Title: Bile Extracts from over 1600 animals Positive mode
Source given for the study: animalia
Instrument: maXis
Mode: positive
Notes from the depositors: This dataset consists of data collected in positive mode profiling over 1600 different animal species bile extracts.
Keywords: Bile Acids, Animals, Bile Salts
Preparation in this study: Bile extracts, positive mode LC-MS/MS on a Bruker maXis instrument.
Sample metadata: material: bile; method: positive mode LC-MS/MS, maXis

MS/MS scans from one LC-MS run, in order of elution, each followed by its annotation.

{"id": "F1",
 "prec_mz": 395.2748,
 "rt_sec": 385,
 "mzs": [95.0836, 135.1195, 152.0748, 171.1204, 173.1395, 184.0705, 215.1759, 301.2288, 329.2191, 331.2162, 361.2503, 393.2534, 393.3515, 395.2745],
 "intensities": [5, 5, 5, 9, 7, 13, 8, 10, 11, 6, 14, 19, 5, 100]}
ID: Unknown.

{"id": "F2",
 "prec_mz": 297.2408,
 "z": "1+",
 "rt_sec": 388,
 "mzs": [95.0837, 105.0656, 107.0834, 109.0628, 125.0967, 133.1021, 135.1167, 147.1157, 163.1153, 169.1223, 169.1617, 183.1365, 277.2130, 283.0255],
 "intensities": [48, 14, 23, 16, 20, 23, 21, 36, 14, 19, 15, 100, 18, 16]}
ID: Composition C18H33O3+; not identified further. (p = 0.92).
Peaks:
m/z 95.0837 C7H11+
m/z 107.0834 C8H11+ (loss of C10H22O3)
m/z 109.0628 C7H9O+ (loss of C11H24O2)
m/z 125.0967 C8H13O+ (loss of C10H20O2)
m/z 135.1167 C10H15+ (loss of C8H18O3)
m/z 147.1157 C11H15+ (loss of C7H18O3)
m/z 169.1223 C10H17O2+ (loss of C8H16O)
m/z 183.1365 C11H19O2+ (loss of C7H14O)

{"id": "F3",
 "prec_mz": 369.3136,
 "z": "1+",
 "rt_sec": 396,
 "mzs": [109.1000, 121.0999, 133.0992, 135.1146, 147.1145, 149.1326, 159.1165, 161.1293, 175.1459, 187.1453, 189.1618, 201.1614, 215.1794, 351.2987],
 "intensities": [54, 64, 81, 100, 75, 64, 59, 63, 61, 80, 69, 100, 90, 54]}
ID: Composition C26H41O+; not identified further. (p = 0.99).
Peaks:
m/z 109.1000 C8H13+
m/z 121.0999 C9H13+
m/z 133.0992 C10H13+
m/z 135.1146 C10H15+
m/z 147.1145 C11H15+
m/z 149.1326 C11H17+
m/z 159.1165 C12H15+
m/z 175.1459 C13H19+ (loss of C13H22O)
m/z 187.1453 C14H19+ (loss of C12H22O)
m/z 189.1618 C14H21+ (loss of C12H20O)
m/z 201.1614 C15H21+ (loss of C11H20O)
m/z 215.1794 C16H23+ (loss of C10H18O)

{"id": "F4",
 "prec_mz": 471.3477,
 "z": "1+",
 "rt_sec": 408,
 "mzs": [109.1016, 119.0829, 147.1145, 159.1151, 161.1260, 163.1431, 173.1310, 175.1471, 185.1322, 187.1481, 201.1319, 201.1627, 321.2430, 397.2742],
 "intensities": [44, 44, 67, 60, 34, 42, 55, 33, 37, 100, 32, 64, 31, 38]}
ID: Composition C30H47O4+; not identified further. (p = 0.95).
Peaks:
m/z 109.1016 C8H13+
m/z 147.1145 C11H15+
m/z 159.1151 C12H15+
m/z 173.1310 C13H17+
m/z 175.1471 C13H19+
m/z 185.1322 C14H17+
m/z 187.1481 C14H19+
m/z 201.1627 C15H21+
m/z 321.2430 C20H33O3+ (loss of C10H14O)
m/z 397.2742 C26H37O3+ (loss of C4H10O)

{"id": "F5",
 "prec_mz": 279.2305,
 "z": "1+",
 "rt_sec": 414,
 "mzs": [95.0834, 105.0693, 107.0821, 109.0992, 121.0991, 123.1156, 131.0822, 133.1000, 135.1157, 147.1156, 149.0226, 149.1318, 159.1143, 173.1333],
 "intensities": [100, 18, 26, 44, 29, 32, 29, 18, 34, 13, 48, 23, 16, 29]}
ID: Composition C18H31O2+; not identified further. (p = 0.99).
Peaks:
m/z 95.0834 C7H11+ (loss of C11H20O2)
m/z 105.0693 C8H9+ (loss of C10H22O2)
m/z 109.0992 C8H13+ (loss of C10H18O2)
m/z 121.0991 C9H13+ (loss of C9H18O2)
m/z 123.1156 C9H15+ (loss of C9H16O2)
m/z 133.1000 C10H13+ (loss of C8H18O2)
m/z 135.1157 C10H15+ (loss of C8H16O2)
m/z 147.1156 C11H15+ (loss of C7H16O2)
m/z 149.1318 C11H17+ (loss of C7H14O2)

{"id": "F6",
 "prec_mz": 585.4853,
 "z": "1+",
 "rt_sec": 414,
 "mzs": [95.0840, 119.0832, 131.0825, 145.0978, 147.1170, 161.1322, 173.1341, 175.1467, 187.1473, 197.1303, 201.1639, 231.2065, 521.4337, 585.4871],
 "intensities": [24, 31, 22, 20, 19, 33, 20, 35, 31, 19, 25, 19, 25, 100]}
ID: Composition C38H65O4+; not identified further. (p = 0.95).
Peaks:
m/z 95.0840 C7H11+
m/z 119.0832 C9H11+
m/z 147.1170 C11H15+
m/z 161.1322 C12H17+
m/z 175.1467 C13H19+
m/z 187.1473 C14H19+
m/z 197.1303 C15H17+
m/z 201.1639 C15H21+
m/z 521.4337 C36H57O2+ (loss of C2H8O2)
m/z 585.4871 C38H65O4+ (precursor)

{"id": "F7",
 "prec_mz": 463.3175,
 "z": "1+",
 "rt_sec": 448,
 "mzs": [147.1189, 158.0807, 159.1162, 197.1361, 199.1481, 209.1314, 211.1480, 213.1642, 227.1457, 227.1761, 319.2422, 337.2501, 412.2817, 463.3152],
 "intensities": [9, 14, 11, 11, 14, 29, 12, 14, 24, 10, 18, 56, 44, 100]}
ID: Composition C29H44NaO3+; not identified further. This ion alone may not settle the call. (p = 0.98).
Peaks:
m/z 159.1162 C12H15+
m/z 199.1481 C15H19+
m/z 209.1314 C16H17+
m/z 211.1480 C16H19+
m/z 213.1642 C16H21+
m/z 319.2422 C24H31+ (loss of C5H13NaO3)
m/z 463.3152 C29H44NaO3+ (precursor)

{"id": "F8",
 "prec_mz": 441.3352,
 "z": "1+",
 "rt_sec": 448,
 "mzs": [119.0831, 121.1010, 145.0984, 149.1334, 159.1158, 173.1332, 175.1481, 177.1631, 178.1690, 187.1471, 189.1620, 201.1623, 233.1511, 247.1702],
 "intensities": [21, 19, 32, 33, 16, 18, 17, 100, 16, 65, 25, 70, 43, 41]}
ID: Composition C29H45O3+; not identified further. (p = 1.00).
Peaks:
m/z 121.1010 C9H13+
m/z 159.1158 C12H15+
m/z 175.1481 C13H19+
m/z 177.1631 C13H21+
m/z 187.1471 C14H19+
m/z 189.1620 C14H21+
m/z 201.1623 C15H21+
m/z 233.1511 C15H21O2+

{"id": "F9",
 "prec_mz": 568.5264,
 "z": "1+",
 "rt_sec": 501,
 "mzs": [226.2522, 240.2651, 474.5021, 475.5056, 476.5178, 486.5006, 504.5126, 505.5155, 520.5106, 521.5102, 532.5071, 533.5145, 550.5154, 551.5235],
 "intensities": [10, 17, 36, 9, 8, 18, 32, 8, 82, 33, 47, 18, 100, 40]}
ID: Likely formula C35H69NO4 ([M+H]+, ion C35H70NO4+). (p = 0.97).
Peaks:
m/z 226.2522 C15H32N+
m/z 240.2651 C16H34N+
m/z 474.5021 C33H64N+ (loss of C2H6O4)
m/z 476.5178 C33H66N+ (loss of C2H4O4)
m/z 486.5006 C34H64N+ (loss of CH6O4)
m/z 504.5126 C34H66NO+ (loss of CH2O2 + H2O)
m/z 532.5071 C35H66NO2+ (loss of 2 H2O)
m/z 550.5154 C35H68NO3+ (loss of H2O)

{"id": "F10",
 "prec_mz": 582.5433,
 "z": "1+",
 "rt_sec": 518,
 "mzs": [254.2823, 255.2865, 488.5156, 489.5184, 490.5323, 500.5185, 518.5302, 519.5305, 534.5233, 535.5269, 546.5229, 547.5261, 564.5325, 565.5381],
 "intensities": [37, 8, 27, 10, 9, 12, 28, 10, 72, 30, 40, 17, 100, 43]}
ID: Likely formula C36H71NO4 ([M+H]+, ion C36H72NO4+). (p = 0.99).
Peaks:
m/z 254.2823 C17H36N+
m/z 488.5156 C34H66N+ (loss of C2H6O4)
m/z 490.5323 C34H68N+ (loss of C2H4O4)
m/z 500.5185 C35H66N+ (loss of CH6O4)
m/z 518.5302 C35H68NO+ (loss of CH2O2 + H2O)
m/z 534.5233 C35H68NO2+ (loss of CH4O2)
m/z 546.5229 C36H68NO2+ (loss of 2 H2O)
m/z 564.5325 C36H70NO3+ (loss of H2O)
Ranked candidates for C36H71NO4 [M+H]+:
CCCCCCCCCCCCCC=CC(O)C(CO)NC(CCCCCCCCCCCCCCCC)C(=O)O (in silico), p=0.13
something else, p=0.87

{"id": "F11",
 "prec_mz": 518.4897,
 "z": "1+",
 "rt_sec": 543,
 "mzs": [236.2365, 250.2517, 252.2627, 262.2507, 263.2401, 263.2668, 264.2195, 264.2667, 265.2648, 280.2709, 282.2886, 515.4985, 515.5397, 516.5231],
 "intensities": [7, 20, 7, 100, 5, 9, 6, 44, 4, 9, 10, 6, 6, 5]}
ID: Lipid: Cer 34:2;O2 (C34H65NO3, [M+H-H2O]+).
Peaks:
m/z 236.2365 C16H30N+
m/z 250.2517 C17H32N+
m/z 262.2507 C18H32N+
m/z 264.2667 C18H34N+

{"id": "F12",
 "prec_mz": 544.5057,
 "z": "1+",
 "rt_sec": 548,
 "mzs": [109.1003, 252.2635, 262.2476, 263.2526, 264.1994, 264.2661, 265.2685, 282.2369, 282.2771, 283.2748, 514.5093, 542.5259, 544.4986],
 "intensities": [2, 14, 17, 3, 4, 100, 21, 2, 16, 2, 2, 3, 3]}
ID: Fragments are those of a ceramide. Mass fits Cer 18:1;O2/18:2, C36H67NO3, as [M+H-H2O]+.
Peaks:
m/z 264.2661 C18H34N+
m/z 282.2771 C18H36NO+

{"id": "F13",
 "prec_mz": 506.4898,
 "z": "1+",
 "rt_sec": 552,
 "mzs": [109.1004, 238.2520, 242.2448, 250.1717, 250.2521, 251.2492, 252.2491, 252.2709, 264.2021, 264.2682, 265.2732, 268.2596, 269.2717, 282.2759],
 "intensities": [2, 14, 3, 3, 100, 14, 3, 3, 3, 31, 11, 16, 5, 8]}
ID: Level 3: Cer 33:1;O2 | C33H65NO3 | [M+H-H2O]+.
Peaks:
m/z 238.2520 C16H32N+
m/z 250.2521 C17H32N+
m/z 264.2682 C18H34N+
m/z 268.2596 C17H34NO+
m/z 282.2759 C18H36NO+

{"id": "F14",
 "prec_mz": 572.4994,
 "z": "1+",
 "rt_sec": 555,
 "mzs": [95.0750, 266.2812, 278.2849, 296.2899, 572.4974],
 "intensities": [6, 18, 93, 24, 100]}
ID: [M+Na]+ of Cer 35:2;O2, C35H67NO3. This ion alone may not settle the call. (p = 0.90).
Peaks:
m/z 266.2812 C18H36N+
m/z 278.2849 C19H36N+
m/z 572.4974 C35H67NNaO3+ (precursor)

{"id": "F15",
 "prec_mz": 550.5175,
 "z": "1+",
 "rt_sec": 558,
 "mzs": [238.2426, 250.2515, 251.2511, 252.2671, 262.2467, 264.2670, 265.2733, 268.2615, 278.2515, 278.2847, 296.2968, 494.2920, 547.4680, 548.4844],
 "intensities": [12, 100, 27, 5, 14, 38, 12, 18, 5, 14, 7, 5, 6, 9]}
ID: [M+H]+ of Cer 35:2;O2, C35H67NO3 (rule-based lipid annotation).
Peaks:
m/z 250.2515 C17H32N+
m/z 252.2671 C17H34N+
m/z 264.2670 C18H34N+
m/z 268.2615 C17H34NO+
m/z 278.2847 C19H36N+

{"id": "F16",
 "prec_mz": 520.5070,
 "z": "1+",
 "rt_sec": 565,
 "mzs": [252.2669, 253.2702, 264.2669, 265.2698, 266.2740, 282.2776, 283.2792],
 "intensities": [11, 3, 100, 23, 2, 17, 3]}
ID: Composition C34H66NO2+; not identified further. (p = 1.00).
Peaks:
m/z 252.2669 C17H34N+
m/z 264.2669 C18H34N+
m/z 282.2776 C18H36NO+

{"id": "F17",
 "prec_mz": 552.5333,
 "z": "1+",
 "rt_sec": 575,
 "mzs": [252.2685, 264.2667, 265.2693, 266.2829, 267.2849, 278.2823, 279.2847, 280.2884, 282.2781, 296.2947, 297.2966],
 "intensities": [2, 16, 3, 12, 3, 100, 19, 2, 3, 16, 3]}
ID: Likely formula C35H69NO3 ([M+H]+, ion C35H70NO3+). (p = 1.00).
Peaks:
m/z 264.2667 C18H34N+
m/z 266.2829 C18H36N+
m/z 278.2823 C19H36N+
m/z 296.2947 C19H38NO+

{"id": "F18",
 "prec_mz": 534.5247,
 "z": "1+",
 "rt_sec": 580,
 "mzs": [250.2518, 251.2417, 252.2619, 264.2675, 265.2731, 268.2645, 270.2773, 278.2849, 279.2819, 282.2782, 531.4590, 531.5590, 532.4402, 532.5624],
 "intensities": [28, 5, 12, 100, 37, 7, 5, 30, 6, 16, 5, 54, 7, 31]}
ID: Level 3: Cer 18:1;O2/17:0 | C35H69NO3 | [M+H-H2O]+.
Peaks:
m/z 250.2518 C17H32N+
m/z 264.2675 C18H34N+
m/z 270.2773 C17H36NO+
m/z 278.2849 C19H36N+
m/z 282.2782 C18H36NO+

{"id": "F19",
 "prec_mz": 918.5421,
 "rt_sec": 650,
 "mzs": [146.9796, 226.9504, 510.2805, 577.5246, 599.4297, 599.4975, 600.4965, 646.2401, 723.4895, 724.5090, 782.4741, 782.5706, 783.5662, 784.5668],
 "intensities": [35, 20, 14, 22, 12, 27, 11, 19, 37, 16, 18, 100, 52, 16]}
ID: Unknown.

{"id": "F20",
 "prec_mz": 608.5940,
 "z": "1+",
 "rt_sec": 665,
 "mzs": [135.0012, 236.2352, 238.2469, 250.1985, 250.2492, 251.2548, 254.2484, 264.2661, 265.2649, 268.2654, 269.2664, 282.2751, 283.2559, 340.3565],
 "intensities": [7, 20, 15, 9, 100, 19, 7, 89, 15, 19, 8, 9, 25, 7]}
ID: Level 3: Cer 39:1;O2 | C39H77NO3 | [M+H]+.
Peaks:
m/z 236.2352 C16H30N+
m/z 250.2492 C17H32N+
m/z 254.2484 C16H32NO+
m/z 264.2661 C18H34N+
m/z 282.2751 C18H36NO+
m/z 340.3565 C22H46NO+

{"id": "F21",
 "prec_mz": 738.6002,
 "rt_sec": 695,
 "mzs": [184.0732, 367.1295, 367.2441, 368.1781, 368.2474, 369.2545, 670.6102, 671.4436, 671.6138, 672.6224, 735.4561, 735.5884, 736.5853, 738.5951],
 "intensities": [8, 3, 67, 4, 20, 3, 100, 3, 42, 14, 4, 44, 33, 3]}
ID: No annotation.

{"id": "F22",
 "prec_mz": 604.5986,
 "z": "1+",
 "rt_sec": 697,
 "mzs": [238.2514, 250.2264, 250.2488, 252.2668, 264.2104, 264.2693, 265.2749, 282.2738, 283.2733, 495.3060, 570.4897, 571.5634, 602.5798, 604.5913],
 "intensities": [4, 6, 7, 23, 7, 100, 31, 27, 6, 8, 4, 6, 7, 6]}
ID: Cer 18:1;O2/22:0, C40H79NO3, [M+H-H2O]+; ceramide by its class-specific fragments.
Peaks:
m/z 238.2514 C16H32N+
m/z 252.2668 C17H34N+
m/z 264.2693 C18H34N+

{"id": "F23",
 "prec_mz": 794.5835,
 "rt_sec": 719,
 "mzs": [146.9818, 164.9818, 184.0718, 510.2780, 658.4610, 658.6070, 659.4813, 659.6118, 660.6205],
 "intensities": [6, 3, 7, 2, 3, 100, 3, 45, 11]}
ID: Not annotated.

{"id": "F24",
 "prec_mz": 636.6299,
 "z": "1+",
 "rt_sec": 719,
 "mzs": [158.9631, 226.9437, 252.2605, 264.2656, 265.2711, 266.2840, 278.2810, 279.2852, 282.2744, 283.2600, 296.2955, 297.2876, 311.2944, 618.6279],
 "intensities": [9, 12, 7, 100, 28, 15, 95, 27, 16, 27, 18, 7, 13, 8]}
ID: [M+H]+ of Cer 41:1;O2, C41H81NO3 (rule-based lipid annotation).
Peaks:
m/z 264.2656 C18H34N+
m/z 266.2840 C18H36N+
m/z 278.2810 C19H36N+
m/z 283.2600 C18H35O2+
m/z 296.2955 C19H38NO+
m/z 311.2944 C20H39O2+
